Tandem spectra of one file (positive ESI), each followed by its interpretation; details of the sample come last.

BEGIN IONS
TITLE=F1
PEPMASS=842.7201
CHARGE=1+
547.4714 999 C35H63O4+
545.4560 658 C35H61O4+
597.4872 515 C39H65O4+
95.0851 298 C7H11+
571.4711 288 C37H63O4+
109.1009 242 C8H13+
121.1009 232 C9H13+
135.1166 210 C10H15+
123.1166 170 C9H15+
261.2208 170 C18H29O+
END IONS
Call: [M+NH4]+ of TG 50:5, C53H92O6 (rule-based lipid annotation). RT 1567 s.

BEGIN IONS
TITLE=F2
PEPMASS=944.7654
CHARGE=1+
599.5029 999 C39H67O4+
647.5029 488 C43H67O4+
95.0851 387 C7H11+
109.1009 233 C8H13+
263.2364 228 C18H31O+
121.1009 215 C9H13+
93.0695 208 C7H9+
133.1010 206 C10H13+
91.0539 188 C7H7+
131.0854 180 C10H11+
END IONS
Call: triacylglycerol; TG 58:10; C61H98O6; [M+NH4]+. RT 1574 s.

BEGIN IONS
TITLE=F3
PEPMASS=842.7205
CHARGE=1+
521.4554 999 C33H61O4+
549.4873 872 C35H65O4+
95.0851 592 C7H11+
547.4716 582 C35H63O4+
121.1009 485 C9H13+
109.1009 465 C8H13+
569.4558 460 C37H61O4+
597.4873 452 C39H65O4+
135.1166 410 C10H15+
571.4708 409 C37H63O4+
END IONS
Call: [M+NH4]+ of TG 50:5, C53H92O6 (rule-based lipid annotation). RT 1577 s.

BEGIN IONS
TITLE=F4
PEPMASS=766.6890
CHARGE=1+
521.4555 999 C33H61O4+
493.4244 858 C31H57O4+
549.4873 802 C35H65O4+
495.4398 589 C31H59O4+
467.4090 587 C29H55O4+
95.0851 303 C7H11+
109.1009 237 C8H13+
523.4717 168 C33H63O4+
577.5186 163 C37H69O4+
211.2054 155 C14H27O+
END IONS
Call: Lipid: TG 44:1 (C47H88O6, [M+NH4]+). Only the total of carbons and double bonds is known. RT 1581 s.

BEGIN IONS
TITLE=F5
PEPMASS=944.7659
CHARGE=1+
599.5032 999 C39H67O4+
95.0852 530 C7H11+
131.0854 495 C10H11+
91.0539 491 C7H7+
119.0854 484 C9H11+
121.1010 450 C9H13+
339.2892 433 C21H39O3+
133.1011 429 C10H13+
93.0696 425 C7H9+
105.0696 396 C8H9+
END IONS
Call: [M+NH4]+ of TG 58:10, C61H98O6 (rule-based lipid annotation). RT 1583 s.

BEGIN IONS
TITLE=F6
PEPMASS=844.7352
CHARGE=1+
573.4875 999 C37H65O4+
547.4717 657 C35H63O4+
237.2210 180 C16H29O+
95.0852 142 C7H11+
121.1010 132 C9H13+
135.1168 119 C10H15+
574.4905 115
109.1010 108 C8H13+
263.2366 101 C18H31O+
545.4561 94 C35H61O4+
END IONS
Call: triacylglycerol; TG 50:4; C53H94O6; [M+NH4]+. Sum composition; the individual chains are not resolved. RT 1585 s.

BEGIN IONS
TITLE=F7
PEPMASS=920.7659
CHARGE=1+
599.5030 999 C39H67O4+
601.5184 816 C39H69O4+
95.0851 677 C7H11+
337.2731 579 C21H37O3+
623.5021 500 C41H67O4+
121.1009 474 C9H13+
109.1009 416 C8H13+
133.1010 415 C10H13+
135.1167 401 C10H15+
119.0853 393 C9H11+
END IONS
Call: triacylglycerol; TG 56:8; C59H98O6; [M+NH4]+. RT 1589 s.

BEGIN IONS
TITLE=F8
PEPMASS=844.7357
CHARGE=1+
547.4714 999 C35H63O4+
599.5026 489 C39H67O4+
549.4871 380 C35H65O4+
573.4868 372 C37H65O4+
95.0851 223 C7H11+
571.4708 221 C37H63O4+
545.4559 212 C35H61O4+
109.1008 175 C8H13+
263.2364 141 C18H31O+
123.1166 130 C9H15+
END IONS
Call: [M+NH4]+ of TG 50:4, C53H94O6 (rule-based lipid annotation). RT 1595 s.

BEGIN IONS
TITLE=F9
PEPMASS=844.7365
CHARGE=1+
549.4874 999 C35H65O4+
571.4710 511 C37H63O4+
573.4872 409 C37H65O4+
547.4715 380 C35H63O4+
599.5032 333 C39H67O4+
95.0851 298 C7H11+
545.4561 278 C35H61O4+
121.1009 233 C9H13+
109.1009 215 C8H13+
163.1479 188 C12H19+
END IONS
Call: Lipid: TG 50:4 (C53H94O6, [M+NH4]+). RT 1603 s.

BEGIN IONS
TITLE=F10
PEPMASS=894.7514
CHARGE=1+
549.4871 999 C35H65O4+
623.5021 246 C41H67O4+
621.4865 225 C41H65O4+
595.4700 105 C39H63O4+
95.0851 95 C7H11+
649.5171 89 C43H69O4+
121.1009 75 C9H13+
313.2733 71 C19H37O3+
311.2364 65 C22H31O+
135.1167 64 C10H15+
END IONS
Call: triacylglycerol; TG 54:7; C57H96O6; [M+NH4]+. RT 1605 s.

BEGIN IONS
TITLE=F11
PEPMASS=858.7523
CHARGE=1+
561.4866 999 C36H65O4+
599.5029 456 C39H67O4+
95.0851 169 C7H11+
263.2365 134 C18H31O+
109.1009 118 C8H13+
573.4877 117 C37H65O4+
587.5029 114 C38H67O4+
559.4719 95 C36H63O4+
123.1166 86 C9H15+
121.1009 73 C9H13+
END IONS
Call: [M+NH4]+ of TG 51:4, C54H96O6 (rule-based lipid annotation). Sum composition; the individual chains are not resolved. RT 1608 s.

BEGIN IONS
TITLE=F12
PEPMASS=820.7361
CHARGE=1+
521.4557 999 C33H61O4+
549.4875 935 C35H65O4+
575.5031 574 C37H67O4+
547.4716 315 C35H63O4+
95.0852 170 C7H11+
237.2209 150 C16H29O+
265.2525 141 C18H33O+
603.5357 134 C39H71O4+
109.1010 122 C8H13+
121.1010 111 C9H13+
END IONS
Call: [M+NH4]+ of TG 48:2, C51H94O6 (rule-based lipid annotation). RT 1612 s.

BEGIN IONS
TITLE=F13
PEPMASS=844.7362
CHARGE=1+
523.4715 999 C33H63O4+
577.5185 861 C37H69O4+
571.4710 666 C37H63O4+
95.0851 389 C7H11+
313.2730 350 C19H37O3+
545.4561 300 C35H61O4+
109.1009 282 C8H13+
203.1792 256 C15H23+
599.5033 243 C39H67O4+
285.2422 228 C17H33O3+
END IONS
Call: [M+NH4]+ of TG 50:4, C53H94O6 (rule-based lipid annotation). RT 1613 s.

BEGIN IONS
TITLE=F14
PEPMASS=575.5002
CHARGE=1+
575.5030 999 C37H67O4+ (precursor)
95.0852 723 C7H11+
109.1010 511 C8H13+
123.1168 319 C9H15+
121.1011 288 C9H13+
135.1168 251 C10H15+
263.2368 233 C18H31O+
97.1009 213 C7H13+
137.1325 175 C10H17+
149.1325 143 C11H17+
END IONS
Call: Composition C37H67O4+; not identified further. Class: Glycerolipids. RT 1623 s.

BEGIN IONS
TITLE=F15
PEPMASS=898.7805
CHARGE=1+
601.5187 999 C39H69O4+
599.5034 636 C39H67O4+
95.0852 166 C7H11+
263.2366 150 C18H31O+
265.2523 118 C18H33O+
109.1010 118 C8H13+
135.1167 100 C10H15+
121.1010 94 C9H13+
123.1167 85 C9H15+
603.5345 74 C39H71O4+
END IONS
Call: triacylglycerol; TG 54:5; C57H100O6; [M+NH4]+. Sum composition; the individual chains are not resolved. RT 1624 s.

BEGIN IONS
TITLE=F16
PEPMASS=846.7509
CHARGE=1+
549.4874 999 C35H65O4+
573.4873 650 C37H65O4+
575.5026 605 C37H67O4+
547.4718 521 C35H63O4+
601.5182 436 C39H69O4+
95.0851 244 C7H11+
109.1009 171 C8H13+
121.1009 139 C9H13+
263.2364 126 C18H31O+
123.1166 122 C9H15+
END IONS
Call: triacylglycerol; TG 50:3; C53H96O6; [M+NH4]+. RT 1625 s.

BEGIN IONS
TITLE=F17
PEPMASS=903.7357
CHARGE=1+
903.7394 999 C57H100NaO6+ (precursor)
623.5001 161
621.4844 135
601.5187 126 C39H69O4+
599.5033 93 C39H67O4+
625.5176 17
603.5333 16
624.5037 16
95.0851 12 C7H11+
263.2370 12 C18H31O+
END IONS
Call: C57H100NaO6+; most likely C57H100O6 as [M+Na]+. No structure assigned. Class: Glycerolipids. RT 1625 s.

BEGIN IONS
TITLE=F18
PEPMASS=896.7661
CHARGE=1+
551.5029 999 C35H67O4+
623.4874 240 C40H65NO4+•
879.7095 213
311.2540 67
293.3062 38
313.3002 30
577.5347 26
575.5028 18
549.5140 12
861.6738 10
END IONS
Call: Composition C57H102NO6+; not identified further. Class: Glycerolipids. RT 1631 s.

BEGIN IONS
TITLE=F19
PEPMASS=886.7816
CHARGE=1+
589.5181 999 C38H69O4+
587.5032 685 C38H67O4+
601.5182 653 C39H69O4+
590.5215 432
95.0851 297 C7H11+
588.5059 292
602.5213 291
599.5034 225 C39H67O4+
109.1009 206 C8H13+
263.2365 188 C18H31O+
END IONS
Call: triacylglycerol; TG 53:4; C56H100O6; [M+NH4]+. RT 1633 s.

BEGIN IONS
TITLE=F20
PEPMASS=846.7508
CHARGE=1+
573.4871 999 C37H65O4+
551.5026 728 C35H67O4+
549.4873 495 C35H65O4+
575.5023 357 C37H67O4+
547.4716 336 C35H63O4+
313.2731 332 C19H37O3+
95.0851 278 C7H11+
577.5185 211 C37H69O4+
601.5195 200 C39H69O4+
109.1009 193 C8H13+
END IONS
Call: [M+NH4]+ of TG 50:3, C53H96O6 (rule-based lipid annotation). RT 1635 s.

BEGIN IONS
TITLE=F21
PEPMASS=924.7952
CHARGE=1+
625.5183 999 C41H69O4+
577.5183 946 C37H69O4+
651.5340 896 C43H71O4+
95.0851 571 C7H11+
109.1009 387 C8H13+
575.5029 375 C37H67O4+
135.1167 347 C10H15+
121.1009 343 C9H13+
131.0854 334 C10H11+
627.5341 314 C41H71O4+
END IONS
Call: Lipid: TG 56:6 (C59H102O6, [M+NH4]+). Sum composition; the individual chains are not resolved. RT 1636 s.

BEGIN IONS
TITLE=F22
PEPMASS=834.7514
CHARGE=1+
537.4870 999 C34H65O4+
561.4867 993 C36H65O4+
575.5025 891 C37H67O4+
535.4717 496 C34H63O4+
563.5020 340 C36H67O4+
577.5186 302 C37H69O4+
95.0852 299 C7H11+
549.4869 247 C35H65O4+
109.1009 243 C8H13+
589.5189 184 C38H69O4+
END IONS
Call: Level 3: TG 49:2 | C52H96O6 | [M+NH4]+. RT 1638 s.

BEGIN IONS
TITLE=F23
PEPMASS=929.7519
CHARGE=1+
929.7547 999 C59H102NaO6+ (precursor)
647.5005 154
673.5157 118 C43H70NaO4+
625.5179 104
577.5186 66 C37H69O4+
599.5007 64
651.5341 59
648.5042 56
674.5198 42
626.5209 30
END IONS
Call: Tentative composition C59H102NaO6+. RT 1639 s.

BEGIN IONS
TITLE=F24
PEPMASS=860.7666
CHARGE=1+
563.5020 999 C36H67O4+
561.4866 849 C36H65O4+
601.5183 624 C39H69O4+
575.5018 420 C37H67O4+
587.5028 412 C38H67O4+
95.0851 284 C7H11+
603.5348 249 C39H71O4+
109.1009 231 C8H13+
265.2522 182 C18H33O+
339.2889 180 C21H39O3+
END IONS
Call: Lipid: TG 51:3 (C54H98O6, [M+NH4]+). RT 1641 s.

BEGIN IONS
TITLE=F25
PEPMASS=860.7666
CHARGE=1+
563.4901 999 C35H65NO4+•
601.5054 851 C38H67NO4+•
561.4770 747 C35H63NO4+•
843.6946 725
587.4835 576
603.5237 546 C38H69NO4+•
575.4904 431 C36H65NO4+•
573.4980 154
589.5071 145 C37H67NO4+•
825.7068 136
END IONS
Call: Composition C54H102NO6+; not identified further. Class: Glycerolipids. RT 1641 s.

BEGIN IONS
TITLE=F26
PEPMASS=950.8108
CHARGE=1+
651.5344 999 C43H71O4+
603.5345 944 C39H71O4+
95.0851 514 C7H11+
653.5505 370 C43H73O4+
575.5029 366 C37H67O4+
121.1009 349 C9H13+
135.1167 342 C10H15+
109.1009 339 C8H13+
677.5500 295 C45H73O4+
131.0854 283 C10H11+
END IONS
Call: triacylglycerol; TG 58:7; C61H104O6; [M+NH4]+. Sum composition; the individual chains are not resolved. RT 1641 s.

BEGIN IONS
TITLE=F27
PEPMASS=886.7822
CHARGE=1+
589.5181 999 C38H69O4+
587.5032 497 C38H67O4+
599.5031 436 C39H67O4+
601.5184 345 C39H69O4+
95.0851 255 C7H11+
109.1009 173 C8H13+
263.2366 159 C18H31O+
591.5340 143 C38H71O4+
121.1009 143 C9H13+
135.1167 133 C10H15+
END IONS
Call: [M+NH4]+ of TG 53:4, C56H100O6 (rule-based lipid annotation). RT 1642 s.

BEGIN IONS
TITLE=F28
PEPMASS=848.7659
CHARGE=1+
549.4872 999 C35H65O4+
575.5018 508 C37H67O4+
577.5183 468 C37H69O4+
603.5331 278 C39H71O4+
265.2521 166 C18H33O+
95.0850 113 C7H11+
109.1008 107 C8H13+
237.2203 92 C16H29O+
135.1166 91 C10H15+
121.1009 77 C9H13+
END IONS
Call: Level 3: TG 50:2 | C53H98O6 | [M+NH4]+. RT 1643 s.

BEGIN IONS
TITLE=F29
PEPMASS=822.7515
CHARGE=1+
549.4872 999 C35H65O4+
523.4714 708 C33H63O4+
577.5187 622 C37H69O4+
551.5024 173 C35H67O4+
95.0852 127 C7H11+
239.2366 105 C16H31O+
109.1007 101 C8H13+
265.2526 72 C18H33O+
211.2050 68 C14H27O+
123.1164 65 C9H15+
END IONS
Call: [M+NH4]+ of TG 48:1, C51H96O6 (rule-based lipid annotation). RT 1644 s.

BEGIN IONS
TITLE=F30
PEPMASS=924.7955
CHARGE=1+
603.5344 999 C39H71O4+
625.5185 667 C41H69O4+
577.5186 566 C37H69O4+
651.5340 440 C43H71O4+
95.0851 408 C7H11+
339.2888 370 C21H39O3+
203.1792 312 C15H23+
109.1009 283 C8H13+
133.1009 270 C10H13+
121.1009 266 C9H13+
END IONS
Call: Lipid: TG 56:6 (C59H102O6, [M+NH4]+). Sum composition; the individual chains are not resolved. RT 1644 s.

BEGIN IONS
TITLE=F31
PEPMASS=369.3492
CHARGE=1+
369.3507 999 C27H45+ (precursor)
161.1322 204 C12H17+
147.1165 201 C11H15+
135.1167 148 C10H15+
109.1008 99 C8H13+
175.1479 92 C13H19+
149.1322 91 C11H17+
215.1790 84 C16H23+
95.0851 80 C7H11+
257.2259 73 C19H29+
END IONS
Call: Composition C27H45+; not identified further. Class: Steroids and steroid derivatives. RT 1647 s.

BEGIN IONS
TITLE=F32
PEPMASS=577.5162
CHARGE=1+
577.5178 999 C37H69O4+ (precursor)
95.0852 345 C7H11+
109.1010 255 C8H13+
265.2524 160 C18H33O+
97.1008 153 C7H13+
135.1168 151 C10H15+
121.1010 144 C9H13+
123.1167 133 C9H15+
239.2367 123 C16H31O+
149.1323 78 C11H17+
END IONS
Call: Composition C37H69O4+; not identified further. Class: Glycerolipids. RT 1649 s.

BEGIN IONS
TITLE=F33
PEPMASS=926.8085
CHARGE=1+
627.5341 999 C41H71O4+
629.5491 661 C41H73O4+
601.5186 463 C39H69O4+
603.5345 413 C39H71O4+
95.0851 311 C7H11+
265.2523 236 C18H33O+
109.1009 226 C8H13+
121.1009 219 C9H13+
135.1167 177 C10H15+
599.5031 167 C39H67O4+
END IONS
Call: Level 3: TG 56:5 | C59H104O6 | [M+NH4]+. RT 1651 s.

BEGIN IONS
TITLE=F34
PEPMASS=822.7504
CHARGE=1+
549.4871 999 C35H65O4+
523.4713 728 C33H63O4+
577.5182 608 C37H69O4+
551.5022 220 C35H67O4+
95.0851 148 C7H11+
109.1009 111 C8H13+
239.2366 100 C16H31O+
265.2520 84 C18H33O+
211.2055 80 C14H27O+
123.1166 76 C9H15+
END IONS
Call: Lipid: TG 48:1 (C51H96O6, [M+NH4]+). Only the total of carbons and double bonds is known. RT 1653 s.

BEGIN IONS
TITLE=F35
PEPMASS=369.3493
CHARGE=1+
369.3505 999 C27H45+ (precursor)
147.1165 193 C11H15+
161.1321 191 C12H17+
135.1166 147 C10H15+
109.1008 98 C8H13+
175.1477 86 C13H19+
149.1320 85 C11H17+
243.2101 75 C18H27+
259.2413 74 C19H31+
215.1789 72 C16H23+
END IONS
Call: Composition C27H45+; not identified further. Class: Steroids and steroid derivatives. RT 1657 s.

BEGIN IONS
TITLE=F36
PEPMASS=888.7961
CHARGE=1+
589.5181 999 C38H69O4+
590.5215 386
603.5343 302 C39H71O4+
591.5335 300 C38H71O4+
601.5170 289 C39H69O4+
95.0850 218 C7H11+
265.2523 194 C18H33O+
109.1010 160 C8H13+
604.5351 150
135.1168 122 C10H15+
END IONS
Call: Level 3: TG 53:3 | C56H102O6 | [M+NH4]+. RT 1658 s.

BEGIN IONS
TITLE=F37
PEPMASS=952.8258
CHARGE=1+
653.5496 999 C43H73O4+
577.5186 664 C37H69O4+
679.5645 495 C45H75O4+
603.5343 444 C39H71O4+
95.0851 392 C7H11+
121.1009 290 C9H13+
265.2522 285 C18H33O+
109.1009 272 C8H13+
135.1167 247 C10H15+
341.2829 213 C24H37O+
END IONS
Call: Level 3: TG 58:6 | C61H106O6 | [M+NH4]+. Only the total of carbons and double bonds is known. RT 1659 s.

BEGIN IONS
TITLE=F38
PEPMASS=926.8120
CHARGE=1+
627.5344 999 C41H71O4+
577.5185 927 C37H69O4+
653.5499 721 C43H73O4+
603.5345 494 C39H71O4+
95.0852 373 C7H11+
121.1009 284 C9H13+
265.2524 269 C18H33O+
109.1010 266 C8H13+
135.1167 231 C10H15+
339.2888 224 C21H39O3+
END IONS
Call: Lipid: TG 56:5 (C59H104O6, [M+NH4]+). RT 1661 s.

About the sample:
Source: Homo sapiens
Mass spectrometer: LTQ Velos ETD
Clinical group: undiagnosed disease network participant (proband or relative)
Method: LC-MS/MS lipidomics positive mode
Material: blood plasma
Data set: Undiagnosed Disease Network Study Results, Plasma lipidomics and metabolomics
